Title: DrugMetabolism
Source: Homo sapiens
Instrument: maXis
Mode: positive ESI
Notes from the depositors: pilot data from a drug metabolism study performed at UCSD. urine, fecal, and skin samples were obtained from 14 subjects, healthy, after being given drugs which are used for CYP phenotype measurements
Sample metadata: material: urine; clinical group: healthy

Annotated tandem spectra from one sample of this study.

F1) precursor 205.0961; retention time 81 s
{"MZ": [115.0520, 116.0507, 116.9820, 132.0784, 144.0770, 144.9884, 146.0578, 147.0598, 159.0902, 170.0558, 176.9787, 186.1087, 188.0689, 189.0706, 205.0971], "RelativeIntensity": [1.53, 1.11, 1.26, 3.11, 3.89, 1.00, 14.16, 2.63, 4.84, 1.53, 1.47, 1.05, 100.00, 9.11, 11.47], "annotation": ["", "", "", "", "", "", "C9H8NO+ loss of C2H5NO", "", "C10H11N2+ loss of CH2O2", "", "", "", "C11H10NO2+ loss of NH3", "", "C11H13N2O2+ (precursor)"]}
Interpretation: C11H12N2O2, seen as [M+H]+. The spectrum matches Tryptophan, NC(Cc1c[nH]c2ccccc12)C(=O)O (MSI level 2). Ambiguous: O=C(O)CNCc1c[nH]c2ccccc12 fits too.

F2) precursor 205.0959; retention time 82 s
{"MZ": [118.0598, 130.0631, 132.0817, 144.0760, 146.0566, 147.0610, 159.0889, 170.0515, 188.0694, 189.0716, 205.0966], "RelativeIntensity": [1.19, 1.09, 2.25, 5.73, 22.61, 1.00, 4.23, 2.20, 100.00, 10.15, 6.79], "annotation": ["", "", "C9H10N+ loss of C2H3NO2", "", "", "", "", "", "C11H10NO2+ loss of NH3", "", "C11H13N2O2+ (precursor)"]}
Interpretation: [M+H]+, C11H12N2O2, NC(Cc1c[nH]c2ccccc12)C(=O)O, Tryptophan [level 2] The spectrum does not separate it from O=C(O)CNCc1c[nH]c2ccccc12.

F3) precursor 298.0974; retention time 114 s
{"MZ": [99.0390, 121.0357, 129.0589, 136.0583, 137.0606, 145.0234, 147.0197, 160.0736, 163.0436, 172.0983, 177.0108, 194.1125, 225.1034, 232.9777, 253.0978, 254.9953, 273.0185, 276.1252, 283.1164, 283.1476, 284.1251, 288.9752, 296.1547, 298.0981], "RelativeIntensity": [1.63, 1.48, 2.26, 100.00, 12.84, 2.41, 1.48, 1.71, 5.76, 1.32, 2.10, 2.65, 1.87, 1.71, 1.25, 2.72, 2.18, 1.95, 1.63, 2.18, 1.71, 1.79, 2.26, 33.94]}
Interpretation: Best structure, with high confidence: 5'-methylthioadenosine, CSCC1OC(n2cnc3c(N)ncnc32)C(O)C1O (C11H15N5O3S, [M+H]+).
Candidates for C11H15N5O3S [M+H]+, with the chance of each: 0.90 5'-methylthioadenosine, CSCC1OC(n2cnc3c(N)ncnc32)C(O)C1O; 0.10 not listed

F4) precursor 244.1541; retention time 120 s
{"MZ": [83.0446, 85.0241, 86.0253, 113.0551, 144.1007, 146.0566, 184.0569, 185.0791, 185.2176, 186.0802, 188.0714, 201.9371, 233.0713, 244.1544], "RelativeIntensity": [4.37, 19.13, 1.78, 3.41, 5.41, 2.52, 1.19, 52.05, 1.78, 10.23, 7.34, 1.56, 1.70, 100.00], "annotation": ["", "", "", "", "C7H14NO2+ loss of C5H8O2", "", "", "C9H13O4+ loss of C3H9N", "", "", "", "", "", "C12H22NO4+ (precursor)"]}
Interpretation: The ion is C12H22NO4+. Likely class: Fatty Acyls.

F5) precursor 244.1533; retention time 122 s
{"MZ": [83.0434, 85.0241, 86.0283, 130.0465, 142.0684, 144.0997, 185.0793, 186.0829, 188.0760, 193.0930, 198.1120, 199.1147, 199.1427, 202.0430, 203.1245, 204.1410, 227.0811, 244.1542], "RelativeIntensity": [5.49, 28.88, 2.39, 4.79, 4.79, 5.63, 70.26, 6.90, 5.07, 3.38, 2.68, 2.53, 3.66, 5.91, 2.82, 3.24, 2.68, 100.00], "annotation": ["", "", "", "", "", "C7H14NO2+ loss of C5H8O2", "C9H13O4+ loss of C3H9N", "", "", "", "", "", "", "", "", "", "", "C12H22NO4+ (precursor)"]}
Interpretation: The ion is C12H22NO4+. Likely class: Fatty Acyls.

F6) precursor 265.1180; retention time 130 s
{"MZ": [83.0548, 84.0390, 91.0492, 101.0668, 129.0627, 130.0467, 131.0499, 136.0716, 137.0765, 147.0741, 148.0776, 219.1126, 247.1070, 248.0913, 265.1172], "RelativeIntensity": [1.24, 5.21, 4.89, 2.04, 13.62, 100.00, 6.46, 11.32, 1.43, 16.83, 1.50, 2.78, 3.99, 6.19, 16.81], "annotation": ["", "", "C2H7N2O2+ loss of C11H10O2", "", "", "", "", "", "", "C5H11N2O3+ loss of C8H6O", "", "", "C13H15N2O3+ loss of H2O", "C13H14NO4+ loss of NH3", "C13H17N2O4+ (precursor)"]}
Interpretation: Neutral formula C13H16N2O4 ([M+H]+); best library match Phenylacetylglutamine, SMILES C(CC(NC(=O)Cc1ccccc1)C(=O)O)C(N)=O.

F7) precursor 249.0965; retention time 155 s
{"MZ": [111.0037, 115.0356, 129.0152, 133.0492, 138.9996, 140.0020, 157.0113, 157.0471, 158.0169, 158.0500, 175.0232, 175.0576, 185.0436, 186.0464, 203.0540, 203.0925, 204.0622], "RelativeIntensity": [1.51, 4.95, 6.01, 2.48, 41.85, 2.85, 21.47, 100.00, 1.75, 8.84, 1.61, 4.30, 65.48, 4.28, 15.73, 7.04, 1.73], "annotation": ["", "", "", "", "", "", "", "C7H9O4+ loss of C3H8O3", "", "", "", "C7H11O5+ loss of C3H6O2", "C8H9O5+ loss of C2H8O2", "", "C8H11O6+ loss of C2H6O", "C9H15O5+ loss of CH2O2", ""]}
Interpretation: Ion C10H17O7+, likely [M+H]+ of C10H16O7; structure open. Likely class: Carboxylic acids and derivatives.
Candidates for C10H16O7 [M+H]+, with the chance of each: 0.30 5-ethoxy-3-ethoxycarbonyl-3-hydroxy-5-oxopentanoic acid, CCOC(=O)CC(O)(CC(=O)O)C(=O)OCC; 0.29 CCOC(=O)CC(O)(CC(=O)OCC)C(=O)O; 0.05 2-ethoxy-2-(2-ethoxy-2-oxoethyl)butanedioic acid, CCOC(=O)CC(CC(=O)O)(OCC)C(=O)O; 0.36 not listed

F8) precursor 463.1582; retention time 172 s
{"MZ": [85.0643, 131.0727, 151.0742, 157.0064, 159.1126, 181.0067, 193.1114, 199.0204, 249.1438, 265.1403, 266.1419, 268.1592, 271.2090, 284.1194, 287.1253, 287.1682, 287.1994, 288.1276, 339.1089, 372.1340, 418.1708, 435.1770, 460.2065, 463.1575], "RelativeIntensity": [0.51, 0.68, 2.96, 0.64, 0.58, 0.97, 0.53, 1.73, 0.66, 0.62, 0.84, 0.55, 0.66, 0.80, 24.02, 1.04, 0.66, 2.62, 0.86, 0.61, 0.62, 0.64, 0.57, 100.00], "annotation": ["", "", "C9H11O2+", "", "", "", "", "C6H8NaO6+", "", "", "", "", "", "", "", "", "", "", "", "", "", "", "", "C21H28NaO10+ (precursor)"]}
Interpretation: Ion C21H28NaO10+, likely [M+Na]+ of C21H28O10; structure open.
Candidates for C21H28O10 [M+Na]+, with the chance of each: 0.44 gamma-CEHC glucuronide, Cc1c(OC2OC(C(=O)O)C(O)C(O)C2O)cc2c(c1C)OC(C)(CCC(=O)O)CC2; 0.56 not listed

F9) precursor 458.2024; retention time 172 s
{"MZ": [127.0707, 141.0154, 151.0727, 152.0761, 152.1138, 159.0293, 175.0742, 176.0791, 191.1086, 200.0895, 201.0884, 217.0949, 229.1212, 239.0128, 245.1169, 247.1326, 247.1694, 248.1354, 249.0696, 265.0916, 265.1437, 266.1439, 267.1714, 267.1919, 287.1236, 289.1464, 291.0905, 303.0912, 321.1057, 327.1060, 328.0841, 339.1124, 372.1313, 396.1486, 405.1535, 458.2037], "RelativeIntensity": [3.55, 8.52, 94.38, 8.13, 2.31, 4.39, 4.73, 1.58, 1.33, 1.63, 2.02, 1.92, 2.81, 1.28, 1.82, 49.71, 3.20, 7.64, 2.17, 1.58, 100.00, 11.23, 1.33, 1.58, 4.97, 2.22, 3.40, 1.38, 2.61, 2.46, 1.38, 1.53, 1.82, 1.68, 3.00, 18.71], "annotation": ["", "", "", "", "", "C6H7O5+", "C11H11O2+", "", "", "", "", "", "", "", "", "C15H19O3+", "", "", "", "", "C15H21O4+ loss of C6H11NO6", "", "", "", "", "", "", "", "", "", "", "", "", "", "", "C21H32NO10+ (precursor)"]}
Interpretation: Ion C21H32NO10+, likely [M+NH4]+ of C21H28O10; structure open.
Candidates for C21H28O10 [M+NH4]+, with the chance of each: 0.45 gamma-CEHC glucuronide, Cc1c(OC2OC(C(=O)O)C(O)C(O)C2O)cc2c(c1C)OC(C)(CCC(=O)O)CC2; 0.55 not listed

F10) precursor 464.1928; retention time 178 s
{"MZ": [81.0640, 137.0579, 159.1131, 160.9457, 199.0189, 203.0682, 204.0643, 221.0744, 222.1076, 235.1688, 248.1400, 255.1684, 266.1617, 267.1208, 268.1312, 286.2558, 287.0516, 287.8654, 288.1588, 289.1630, 290.1399, 290.1683, 291.1615, 293.1671, 316.0504, 326.1019, 327.1616, 332.0455, 335.2089, 352.1494, 383.1125, 420.1836, 434.0290, 445.1530, 453.1767, 464.1913], "RelativeIntensity": [1.77, 3.19, 1.77, 2.27, 2.55, 37.70, 2.34, 1.84, 1.70, 1.91, 1.84, 2.27, 2.06, 3.33, 1.84, 2.27, 2.84, 2.20, 100.00, 16.16, 2.48, 3.76, 1.70, 5.10, 1.70, 2.48, 1.70, 2.27, 2.13, 1.70, 1.84, 2.34, 1.99, 3.90, 2.48, 86.18], "annotation": ["", "", "", "", "", "C12H11O3+", "", "", "", "", "", "", "", "", "", "", "", "", "C17H22NO3+ loss of C6H8O6", "", "", "", "", "", "", "", "", "", "", "", "", "", "", "", "", "C23H30NO9+ (precursor)"]}
Interpretation: Ion C23H30NO9+, likely [M+H]+ of C23H29NO9; structure open.
Candidates for C23H29NO9 [M+H]+, with the chance of each: 0.20 COc1cc(C=CC=CC(=O)N2CCCCC2)ccc1OC1OC(C(=O)O)C(O)C(O)C1O (in silico); 0.80 not listed

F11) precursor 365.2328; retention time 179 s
{"MZ": [121.0600, 135.1175, 147.1139, 149.1272, 175.1098, 183.1134, 195.1255, 199.1121, 225.1629, 229.1579, 241.1558, 243.1725, 253.1981, 267.1720, 269.1887, 270.1941, 271.2073, 281.1968, 283.2052, 287.2009, 293.1923, 299.1994, 301.2178, 305.2040, 311.1979, 312.2063, 317.2165, 318.2247, 329.2129, 330.2133, 331.2187, 347.2202, 348.2255, 349.2261, 363.2180, 365.2318], "RelativeIntensity": [5.07, 6.40, 4.56, 7.86, 5.45, 4.24, 4.50, 4.82, 7.42, 4.56, 4.75, 5.39, 5.70, 5.70, 14.83, 4.88, 4.24, 5.20, 7.16, 11.28, 9.50, 10.77, 3.87, 3.80, 27.64, 7.10, 6.97, 3.61, 83.40, 16.42, 5.00, 100.00, 12.16, 3.67, 6.59, 15.65], "annotation": ["", "C10H15+", "", "", "C12H15O+ loss of C9H18O4", "", "", "C14H15O+ loss of C7H18O4", "", "C16H21O+ loss of C5H12O4", "", "C17H23O+ loss of C4H10O4", "", "C19H23O+ loss of C2H10O4", "C19H25O+ loss of C2H8O4", "", "C19H27O+ loss of C2H6O4", "", "C20H27O+ loss of CH6O4", "C19H27O2+ loss of C2H6O3", "", "C20H27O2+ loss of CH6O3", "", "", "C21H27O2+ loss of 3 H2O", "", "", "", "C21H29O3+ loss of 2 H2O", "", "", "C21H31O4+ loss of H2O", "", "", "", "C21H33O5+ (precursor)"]}
Interpretation: The ion is C21H33O5+. Likely class: Steroids and steroid derivatives.

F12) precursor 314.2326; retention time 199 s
{"MZ": [81.0545, 85.0241, 109.0987, 111.0761, 123.1158, 128.0774, 144.1010, 147.1126, 149.0571, 151.1477, 152.0691, 153.1264, 154.1353, 157.0482, 158.1044, 171.0981, 171.1384, 173.0587, 174.9678, 181.0612, 190.9836, 196.1417, 201.1659, 205.1172, 212.0924, 213.1553, 255.1129, 255.1581, 256.1597, 262.1033, 269.1158, 275.0083, 275.1237, 287.1431, 312.2222, 314.2326], "RelativeIntensity": [1.02, 19.75, 1.80, 0.81, 1.52, 0.88, 3.63, 0.81, 7.37, 1.06, 0.99, 7.30, 1.30, 7.79, 0.85, 1.62, 2.93, 0.78, 0.78, 0.92, 1.59, 0.85, 0.92, 0.88, 0.78, 1.06, 3.03, 23.77, 4.41, 1.09, 0.92, 1.48, 0.85, 1.87, 4.16, 100.00], "annotation": ["", "", "", "", "C9H15+ loss of C8H17NO4", "", "C7H14NO2+ loss of C10H18O2", "", "", "C11H19+ loss of C6H13NO4", "C8H10NO2+ loss of C9H22O2", "C10H17O+ loss of C7H15NO3", "", "C7H9O4+ loss of C10H23N", "", "", "C10H19O2+ loss of C7H13NO2", "", "", "", "", "", "", "", "", "", "", "C14H23O4+ loss of C3H9N", "", "", "", "", "", "", "", "C17H32NO4+ (precursor)"]}
Interpretation: The ion is C17H32NO4+.

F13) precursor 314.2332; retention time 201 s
{"MZ": [76.9996, 83.9678, 85.0235, 94.0261, 112.1159, 134.9614, 144.1004, 149.0571, 150.0628, 153.1255, 154.1286, 157.0475, 169.1175, 171.1355, 172.1402, 205.0623, 227.1166, 251.0116, 253.1420, 254.1407, 255.1583, 256.1635, 266.1815, 287.1424, 287.1672, 295.1299, 297.1287, 312.2144, 314.2332], "RelativeIntensity": [1.70, 0.51, 12.93, 1.94, 0.52, 0.76, 1.68, 6.01, 0.52, 5.38, 1.24, 3.82, 0.73, 2.60, 0.54, 0.56, 1.08, 0.60, 0.73, 0.71, 19.41, 3.79, 0.62, 0.67, 0.68, 0.51, 0.92, 2.40, 100.00], "annotation": ["", "", "", "", "", "", "C7H14NO2+ loss of C10H18O2", "", "", "C10H17O+ loss of C7H15NO3", "", "C7H9O4+ loss of C10H23N", "", "C10H19O2+ loss of C7H13NO2", "", "", "", "", "", "", "C14H23O4+ loss of C3H9N", "", "", "", "", "", "", "", "C17H32NO4+ (precursor)"]}
Interpretation: The ion is C17H32NO4+.

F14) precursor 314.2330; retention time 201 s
{"MZ": [77.0009, 85.0230, 94.0263, 135.1120, 136.1160, 144.0971, 149.0580, 153.1234, 154.1309, 157.0472, 171.1368, 253.1427, 255.1148, 255.1586, 256.1638, 312.2157, 314.2334], "RelativeIntensity": [0.64, 8.76, 1.84, 0.90, 0.52, 1.53, 3.89, 4.49, 0.93, 2.52, 1.61, 1.07, 0.62, 19.04, 5.27, 0.57, 100.00], "annotation": ["", "", "", "", "", "", "C9H9O2+ loss of C8H23NO2", "", "", "C7H9O4+ loss of C10H23N", "C10H19O2+ loss of C7H13NO2", "", "", "C14H23O4+ loss of C3H9N", "", "", "C17H32NO4+ (precursor)"]}
Interpretation: The ion is C17H32NO4+. Likely class: Fatty Acyls.

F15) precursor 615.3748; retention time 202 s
{"MZ": [111.0776, 129.0878, 145.0987, 159.1160, 197.0811, 212.1463, 213.1684, 215.1773, 241.2003, 253.2000, 255.2100, 257.1965, 277.2189, 281.2381, 303.2330, 323.2763, 349.2850, 350.2973, 367.3011, 385.3109, 386.3154, 387.3150, 401.3022, 403.2809, 403.3211, 404.3240, 415.1429, 421.3332, 439.3448, 525.1810, 526.3372, 535.5306, 561.3481, 562.3387, 579.3494, 580.3646], "RelativeIntensity": [7.40, 4.84, 6.91, 4.44, 4.05, 3.45, 4.05, 12.14, 5.43, 8.49, 6.02, 3.26, 6.62, 3.65, 3.16, 8.19, 9.77, 4.05, 13.02, 100.00, 34.84, 11.05, 5.33, 8.19, 66.16, 21.62, 4.54, 18.55, 3.85, 3.26, 4.93, 3.36, 10.76, 3.36, 13.13, 4.64], "annotation": ["", "", "", "C12H15+", "C10H13O4+", "", "", "C16H23+", "", "", "C19H27+", "", "", "", "", "", "", "", "", "C26H41O2+", "", "", "C26H41O3+", "C25H39O4+", "C26H43O3+", "", "", "C26H45O4+ loss of C6H10O7", "", "", "", "", "", "", "C32H51O9+ loss of 2 H2O", ""]}
Interpretation: Ion C32H55O11+, likely [M+H]+ of C32H54O11; structure open.

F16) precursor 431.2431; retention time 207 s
{"MZ": [95.0816, 133.0980, 135.1141, 145.0995, 147.1148, 159.1134, 161.1304, 173.1303, 175.1475, 184.1177, 188.1567, 199.1633, 201.1588, 213.1653, 235.1646, 251.1309, 252.1378, 255.1723, 255.2099, 256.2131, 257.2283, 271.2081, 273.2257, 285.1034, 289.9420, 382.0489, 411.9354, 413.2308, 429.1537, 429.3056, 431.2430], "RelativeIntensity": [0.92, 1.83, 0.89, 1.98, 4.20, 5.12, 5.51, 2.83, 0.79, 0.53, 0.51, 0.67, 0.80, 0.67, 0.65, 0.67, 0.90, 1.84, 46.56, 11.88, 0.75, 0.99, 1.79, 0.61, 0.53, 0.61, 0.51, 0.60, 0.56, 0.61, 100.00], "annotation": ["", "", "", "C11H13+", "C11H15+", "", "C12H17+", "C13H17+", "", "", "", "", "", "", "", "", "", "", "C19H27+ loss of C6H8O6", "", "", "", "", "", "", "", "", "", "", "", "C25H35O6+ (precursor)"]}
Interpretation: The ion is C25H35O6+.
Candidates for C25H38O8 [M+H-2H2O]+, with the chance of each: 0.30 Androsterone glucuronide, CC12CCC3C(CCC4CC(OC5OC(C(=O)O)C(O)C(O)C5O)CCC43C)C1CCC2=O; 0.70 not listed

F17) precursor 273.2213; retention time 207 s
{"MZ": [83.0823, 95.0816, 97.0612, 97.0980, 115.0513, 119.0806, 121.0948, 123.1189, 129.0693, 131.0815, 133.0748, 133.0963, 135.1175, 137.1306, 145.0964, 147.1155, 159.1130, 161.1308, 162.1326, 169.0986, 172.9748, 179.1409, 185.1314, 197.1544, 199.1464, 209.0141, 214.1623, 215.1804, 216.1820, 229.1230, 232.9975, 251.0019, 255.2102, 256.2143, 257.1547, 273.2203], "RelativeIntensity": [4.75, 18.82, 7.43, 6.01, 4.75, 9.97, 8.39, 5.38, 4.75, 9.34, 5.22, 6.33, 7.43, 41.14, 5.22, 13.61, 7.91, 17.25, 6.17, 9.81, 13.45, 34.33, 6.01, 10.13, 7.59, 7.12, 6.33, 13.61, 12.66, 8.07, 8.39, 7.12, 100.00, 23.89, 62.35, 52.83], "annotation": ["", "", "", "", "", "", "", "", "C10H9+ loss of C9H20O", "", "", "", "C10H15+ loss of C9H14O", "C10H17+ loss of C9H12O", "", "C11H15+ loss of C8H14O", "", "C12H17+ loss of C7H12O", "", "", "", "C12H19O+ loss of C7H10", "C14H17+ loss of C5H12O", "", "C15H19+ loss of C4H10O", "", "", "C16H23+ loss of C3H6O", "", "", "", "", "C19H27+ loss of H2O", "", "", "C19H29O+ (precursor)"]}
Interpretation: The ion is C19H29O+.

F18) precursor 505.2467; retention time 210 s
{"MZ": [101.0397, 109.0238, 129.0117, 131.0775, 159.1151, 186.1019, 217.0884, 219.1773, 248.1201, 248.8883, 249.1487, 251.1256, 255.1389, 285.1487, 287.1580, 290.9663, 303.1928, 309.1846, 311.1969, 318.2097, 329.2128, 330.2149, 331.1853, 332.1233, 332.1894, 334.0793, 341.2121, 353.2007, 365.2008, 392.8189, 406.9745, 426.0879, 456.3324, 468.8640, 487.2395, 490.2537], "RelativeIntensity": [3.59, 4.02, 3.02, 4.02, 3.88, 4.17, 3.59, 3.45, 3.16, 3.16, 4.74, 8.76, 3.74, 3.16, 3.59, 3.31, 5.60, 9.05, 7.18, 3.31, 100.00, 10.20, 20.12, 3.16, 4.02, 3.16, 3.74, 3.45, 4.17, 4.89, 3.31, 5.89, 3.31, 4.74, 3.31, 4.17], "annotation": ["", "", "", "", "", "", "", "", "", "", "C13H18FN4+", "", "", "", "", "", "", "", "", "", "C19H26FN4+ loss of C7H4N4O2", "", "", "", "", "", "", "", "", "", "", "", "", "", "", ""]}
Interpretation: C26H30FN8O2+ fits the precursor and fragments; [M+H]+ of C26H29FN8O2. Structure not assigned.
